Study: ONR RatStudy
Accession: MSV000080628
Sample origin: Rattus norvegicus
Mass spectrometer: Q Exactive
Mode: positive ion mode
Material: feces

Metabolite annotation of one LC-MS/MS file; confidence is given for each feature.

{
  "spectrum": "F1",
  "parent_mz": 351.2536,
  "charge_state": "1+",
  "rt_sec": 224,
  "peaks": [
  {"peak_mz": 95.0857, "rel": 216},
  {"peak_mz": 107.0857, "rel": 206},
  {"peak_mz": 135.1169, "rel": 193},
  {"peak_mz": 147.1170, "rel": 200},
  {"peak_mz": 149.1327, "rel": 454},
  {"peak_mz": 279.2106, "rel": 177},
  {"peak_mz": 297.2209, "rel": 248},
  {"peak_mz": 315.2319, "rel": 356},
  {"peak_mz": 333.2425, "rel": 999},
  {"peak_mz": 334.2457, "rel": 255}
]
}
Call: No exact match. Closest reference: Alfaxalone, CC(=O)C1CCC2C3CCC4CC(O)CCC4(C)C3C(=O)CC12C ([M+H]+ 333.2424), shifted by +18.0106 (+H2O). 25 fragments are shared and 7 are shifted. That gives C21H35O4+. The link is tentative.
Fragment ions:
m/z 95.0857 C7H11+
m/z 107.0857 C8H11+
m/z 135.1169 C10H15+
m/z 147.1170 C11H15+
m/z 149.1327 C11H17+
m/z 279.2106 C21H27+ loss of H8O4
m/z 297.2209 C21H29O+ loss of 3 H2O
m/z 315.2319 C21H31O2+ loss of 2 H2O
m/z 333.2425 C21H33O3+ loss of H2O

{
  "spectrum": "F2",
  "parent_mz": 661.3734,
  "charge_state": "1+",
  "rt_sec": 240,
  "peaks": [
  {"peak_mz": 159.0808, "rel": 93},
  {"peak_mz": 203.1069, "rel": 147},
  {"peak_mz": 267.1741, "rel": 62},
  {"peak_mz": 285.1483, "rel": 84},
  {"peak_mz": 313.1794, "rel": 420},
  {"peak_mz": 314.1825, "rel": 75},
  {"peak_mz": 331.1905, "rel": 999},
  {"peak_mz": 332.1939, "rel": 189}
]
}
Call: The ion is C40H53O8+. Estimated probability 0.97.
Fragment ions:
m/z 159.0808 C11H11O+
m/z 203.1069 C13H15O2+
m/z 267.1741 C19H23O+
m/z 285.1483 C18H21O3+
m/z 313.1794 C20H25O3+
m/z 331.1905 C20H27O4+

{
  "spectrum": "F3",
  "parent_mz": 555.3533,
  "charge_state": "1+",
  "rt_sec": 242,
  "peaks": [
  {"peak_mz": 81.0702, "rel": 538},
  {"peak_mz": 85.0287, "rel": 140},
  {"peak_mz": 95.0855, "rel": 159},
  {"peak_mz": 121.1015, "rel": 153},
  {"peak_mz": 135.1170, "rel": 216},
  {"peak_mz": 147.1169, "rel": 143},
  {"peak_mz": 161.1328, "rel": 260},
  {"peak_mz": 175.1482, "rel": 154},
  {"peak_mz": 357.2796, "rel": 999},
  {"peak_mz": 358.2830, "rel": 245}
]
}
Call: Ion C30H51O9+, likely [M+H]+ of C30H50O9; structure open. Class: Steroids and steroid derivatives. Estimated probability 0.95.
Fragment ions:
m/z 81.0702 C6H9+
m/z 85.0287 C4H5O2+
m/z 95.0855 C7H11+
m/z 135.1170 C10H15+
m/z 147.1169 C11H15+
m/z 161.1328 C12H17+
m/z 175.1482 C13H19+
m/z 357.2796 C24H37O2+
Ranked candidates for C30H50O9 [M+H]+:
0.10 CC(CCC(=O)O)C1CCC2C3CC(OC4OC(CO)C(O)C(O)C4O)C4CC(O)CCC4(C)C3CCC12C
0.05 CC(CCC(=O)O)C1CCC2C3CCC4CC(OC5OC(CO)C(O)C(O)C5O)CCC4(C)C3CC(O)C12C
0.85 other

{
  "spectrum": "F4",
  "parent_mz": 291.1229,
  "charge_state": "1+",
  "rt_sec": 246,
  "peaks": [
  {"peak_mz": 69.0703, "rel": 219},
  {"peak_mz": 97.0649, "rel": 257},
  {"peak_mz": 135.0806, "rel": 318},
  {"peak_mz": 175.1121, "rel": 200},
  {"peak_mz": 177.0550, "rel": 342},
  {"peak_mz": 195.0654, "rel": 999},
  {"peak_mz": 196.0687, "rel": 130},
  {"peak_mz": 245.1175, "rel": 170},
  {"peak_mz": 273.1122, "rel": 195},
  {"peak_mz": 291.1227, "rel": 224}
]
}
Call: Ion C16H19O5+, likely [M+H]+ of C16H18O5; structure open. Estimated probability 0.78.
Fragment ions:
m/z 69.0703 C5H9+
m/z 97.0649 C6H9O+
m/z 135.0806 C9H11O+
m/z 175.1121 C12H15O+
m/z 177.0550 C10H9O3+
m/z 195.0654 C10H11O4+ loss of C6H8O
m/z 245.1175 C15H17O3+ loss of CH2O2
m/z 273.1122 C16H17O4+ loss of H2O
m/z 291.1227 precursor

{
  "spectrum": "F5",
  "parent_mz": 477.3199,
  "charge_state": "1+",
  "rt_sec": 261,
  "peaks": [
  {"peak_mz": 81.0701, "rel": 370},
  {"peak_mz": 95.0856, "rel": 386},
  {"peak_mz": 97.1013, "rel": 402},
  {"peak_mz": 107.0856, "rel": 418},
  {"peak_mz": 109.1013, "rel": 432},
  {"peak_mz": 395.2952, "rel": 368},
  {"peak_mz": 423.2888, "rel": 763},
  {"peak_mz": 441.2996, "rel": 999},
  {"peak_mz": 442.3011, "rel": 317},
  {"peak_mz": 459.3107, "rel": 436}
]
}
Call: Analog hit: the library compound | CC(CCC(=O)O)C1CCC2C3C(=O)C(O)C4CC(O)CCC4(C)C3CCC12C | [M+H]+ | delta +70.0419 | +C4H6O. (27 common, 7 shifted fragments) Likely C28H44O6, observed as [M+H]+. The scaffold is a hypothesis.
Fragment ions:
m/z 81.0701 C6H9+
m/z 95.0856 C7H11+
m/z 107.0856 C8H11+
m/z 109.1013 C8H13+
m/z 395.2952 C27H39O2+ loss of CH6O4
m/z 423.2888 C28H39O3+ loss of 3 H2O
m/z 441.2996 C28H41O4+ loss of 2 H2O
m/z 459.3107 C28H43O5+ loss of H2O
